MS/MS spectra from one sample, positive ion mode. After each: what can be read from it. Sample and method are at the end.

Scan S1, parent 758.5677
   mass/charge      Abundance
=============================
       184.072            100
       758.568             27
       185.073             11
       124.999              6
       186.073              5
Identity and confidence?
[M+H]+ of PC 34:2, C42H80NO8P. (p = 0.97). RT 8.0 min.

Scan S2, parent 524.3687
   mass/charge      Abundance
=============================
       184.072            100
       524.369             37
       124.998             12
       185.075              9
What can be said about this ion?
The ion is C26H55NO7P+. (p = 1.00). RT 8.3 min.

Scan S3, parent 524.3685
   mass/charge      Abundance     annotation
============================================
       184.072            100
       524.367             65 C26H55NO7P+ precursor
       341.299             14
       125.001             13
       185.073              9
       166.059              6
       421.270              5 C21H42O6P+ loss of C5H13NO
What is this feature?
The ion is C26H55NO7P+. (p = 1.00). RT 8.3 min.

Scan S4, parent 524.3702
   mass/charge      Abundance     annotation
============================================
       524.369            100 C26H55NO7P+ precursor
       184.073             86
       104.106             19     C5H14NO+
       124.998             10
       185.074              6
       506.360              4 C26H53NO6P+ loss of H2O
       166.061              3
Identity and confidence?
[M+H]+ of LPC 18:0, C26H54NO7P (rule-based lipid annotation). RT 8.5 min.

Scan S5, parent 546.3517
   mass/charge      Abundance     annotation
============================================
       546.350            100 C26H54NNaO7P+ precursor
       487.279             23 C23H45NaO7P+ loss of C3H9N
       104.106             21     C5H14NO+
       341.304              9    C21H41O3+
       488.279              8
       529.366              7
       146.983              6
       342.315              3
Which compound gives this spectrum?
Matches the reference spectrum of LPC 18:0: C26H54NO7P, ion [M+Na]+. Branching and the place of the chain on the backbone are not determined. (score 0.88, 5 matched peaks). RT 8.5 min.

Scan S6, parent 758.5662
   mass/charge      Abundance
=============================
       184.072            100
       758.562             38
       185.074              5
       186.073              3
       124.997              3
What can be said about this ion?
PC 34:2, C42H80NO8P, [M+H]+; phosphatidylcholine by its class-specific fragments. RT 9.0 min.

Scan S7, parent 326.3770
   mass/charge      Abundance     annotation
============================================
       326.378            100 C22H48N+ precursor
       186.221             18 C12H28N+ loss of C10H20
       187.223              2
       184.204              1 C12H26N+ loss of C10H22
What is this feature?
[M]+ of C22H48N: Didecyl-dimethylammonium, CCCCCCCCCC[N+](C)(C)CCCCCCCCCC, or an isomer much like it. (p = 0.96). RT 9.0 min.
Chance of each structure for C22H48N [M]+: Didecyl-dimethylammonium, CCCCCCCCCC[N+](C)(C)CCCCCCCCCC, p=0.96; none of these, p=0.04

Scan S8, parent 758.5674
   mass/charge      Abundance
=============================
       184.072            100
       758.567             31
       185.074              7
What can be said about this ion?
Level 3: PC 34:2 | C42H80NO8P | [M+H]+. RT 9.5 min.

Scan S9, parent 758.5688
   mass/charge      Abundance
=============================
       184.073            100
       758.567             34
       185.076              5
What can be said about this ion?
[M+H]+ of PC 34:2, C42H80NO8P. (p = 0.97). RT 9.5 min.

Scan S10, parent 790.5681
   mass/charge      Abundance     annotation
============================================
       184.072            100
       603.533             18
       604.529             17
       790.570             16 C44H82NNaO7P+ precursor
       124.999             12
       788.546             11
       788.600             10
       185.076              8
       146.980              7
       786.589              6
       339.283              5  C19H40NaO3+
       787.604              5
       608.519              4
       186.074              4
       780.560              4
       787.670              4
       352.277              3
       606.548              3
What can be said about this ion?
The ion is C44H82NNaO7P+. This ion alone may not settle the call. (p = 0.91). RT 9.6 min.

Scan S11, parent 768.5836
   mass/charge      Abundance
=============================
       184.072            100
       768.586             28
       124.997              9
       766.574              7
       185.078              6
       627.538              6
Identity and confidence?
[M+H]+ of PC O-36:4, C44H82NO7P. (p = 0.92). RT 9.7 min.

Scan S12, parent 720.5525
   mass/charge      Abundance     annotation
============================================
       184.072            100
       577.519             21 C37H69O4+ loss of C2H10NO4P
       720.555             21 C39H79NO8P+ precursor
       578.518             17
       718.541              8
       124.996              5
       185.077              5
       314.268              4
       109.098              3
       717.560              3
Best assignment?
[M+H]+ of PC 31:0, C39H78NO8P (rule-based lipid annotation). Sum composition; the individual chains are not resolved. RT 9.8 min.

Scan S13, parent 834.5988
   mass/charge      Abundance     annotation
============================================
       184.072            100
       834.595             52 C48H85NO8P+ precursor
       832.588             16
       185.071              8
       208.000              7
       146.982              6
       627.542              6
       124.996              5
       651.531              5
       652.590              5
       774.531              4
       653.552              4 C43H73O4+ loss of C5H12NO4P
       649.510              4
       830.565              4
What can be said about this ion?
[M+H]+ of PC 40:6, C48H84NO8P. (p = 0.94). RT 9.9 min.

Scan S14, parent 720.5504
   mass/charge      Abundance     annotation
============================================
       184.072            100
       720.549             43 C39H79NO8P+ precursor
       577.517             22 C37H69O4+ loss of C2H10NO4P
       578.515             13 C36H68NO4+ loss of C3H11O4P
       718.538              9
       185.075              8
       124.998              5
       717.558              4
       579.516              4
Best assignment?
phosphatidylcholine; PC 31:0; C39H78NO8P; [M+H]+. RT 9.9 min.

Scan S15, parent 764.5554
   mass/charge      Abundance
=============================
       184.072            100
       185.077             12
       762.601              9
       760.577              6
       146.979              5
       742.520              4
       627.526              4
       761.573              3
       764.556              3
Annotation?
The ion is C42H80NNaO7P+. This ion alone may not settle the call. (p = 0.96). RT 10.0 min.

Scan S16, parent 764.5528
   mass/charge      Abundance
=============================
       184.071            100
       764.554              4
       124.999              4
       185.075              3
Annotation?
The ion is C42H80NNaO7P+. This ion alone may not settle the call. (p = 0.93). RT 10.0 min.

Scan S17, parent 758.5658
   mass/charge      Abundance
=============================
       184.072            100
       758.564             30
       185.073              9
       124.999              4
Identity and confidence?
Lipid: PC 34:2 (C42H80NO8P, [M+H]+). RT 10.0 min.

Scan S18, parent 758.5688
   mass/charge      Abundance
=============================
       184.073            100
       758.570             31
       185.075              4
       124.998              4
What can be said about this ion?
phosphatidylcholine; PC 34:2; C42H80NO8P; [M+H]+. RT 10.1 min.

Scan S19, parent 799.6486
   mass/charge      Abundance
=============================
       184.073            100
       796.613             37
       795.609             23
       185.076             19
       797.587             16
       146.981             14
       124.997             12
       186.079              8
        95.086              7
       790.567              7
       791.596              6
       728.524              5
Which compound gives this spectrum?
Not annotated. RT 10.1 min.

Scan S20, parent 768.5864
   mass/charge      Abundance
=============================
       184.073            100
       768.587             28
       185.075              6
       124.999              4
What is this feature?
Level 3: PC O-36:4 | C44H82NO7P | [M+H]+. Sum composition; the individual chains are not resolved. RT 10.2 min.

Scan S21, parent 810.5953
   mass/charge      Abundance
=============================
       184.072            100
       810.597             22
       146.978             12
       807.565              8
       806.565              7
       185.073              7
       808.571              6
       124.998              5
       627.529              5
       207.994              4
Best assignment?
Ion C46H85NO8P+, likely [M+H]+ of C46H84NO8P; structure open. (p = 0.96). RT 10.3 min.

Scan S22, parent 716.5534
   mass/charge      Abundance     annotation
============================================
       184.071            100
       577.515             24 C37H69O4+ loss of C3H10NO3P
       716.550             13 C40H79NO7P+ precursor
       578.514             12 C36H68NO4+ loss of C4H11O3P
       124.998              5
       714.518              4
Which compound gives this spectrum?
ether phosphatidylcholine; PC O-32:2; C40H78NO7P; [M+H]+. Only the total of carbons and double bonds is known. RT 10.3 min.

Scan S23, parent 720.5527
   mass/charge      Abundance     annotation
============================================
       184.073            100
       720.550             36 C39H79NO8P+ precursor
       577.515              8 C37H69O4+ loss of C2H10NO4P
       185.075              7
       124.999              3
What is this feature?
phosphatidylcholine; PC 31:0; C39H78NO8P; [M+H]+. Sum composition; the individual chains are not resolved. RT 10.4 min.

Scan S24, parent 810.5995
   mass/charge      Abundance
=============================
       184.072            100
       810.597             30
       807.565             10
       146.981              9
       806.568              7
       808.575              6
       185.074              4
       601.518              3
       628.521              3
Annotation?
Ion C46H85NO8P+, likely [M+H]+ of C46H84NO8P; structure open. (p = 0.97). RT 10.4 min.

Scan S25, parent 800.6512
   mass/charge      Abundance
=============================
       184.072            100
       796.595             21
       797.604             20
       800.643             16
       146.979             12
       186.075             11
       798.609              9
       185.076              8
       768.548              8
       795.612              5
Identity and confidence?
Ion C46H91NO7P+, likely [M+H]+ of C46H90NO7P; structure open. Likely class: Glycerophospholipids. (p = 0.92). RT 10.5 min.

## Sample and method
Organism or sample type: Homo sapiens
Instrument: maXis
Extract: ethyl acetate:methanol:water 2:2:1
Material: lung tissue
Clinical group: cystic fibrosis
Study: Cystic Fibrosis Human lung tissue
Keywords: cystic fibrosis, human tissue, lung
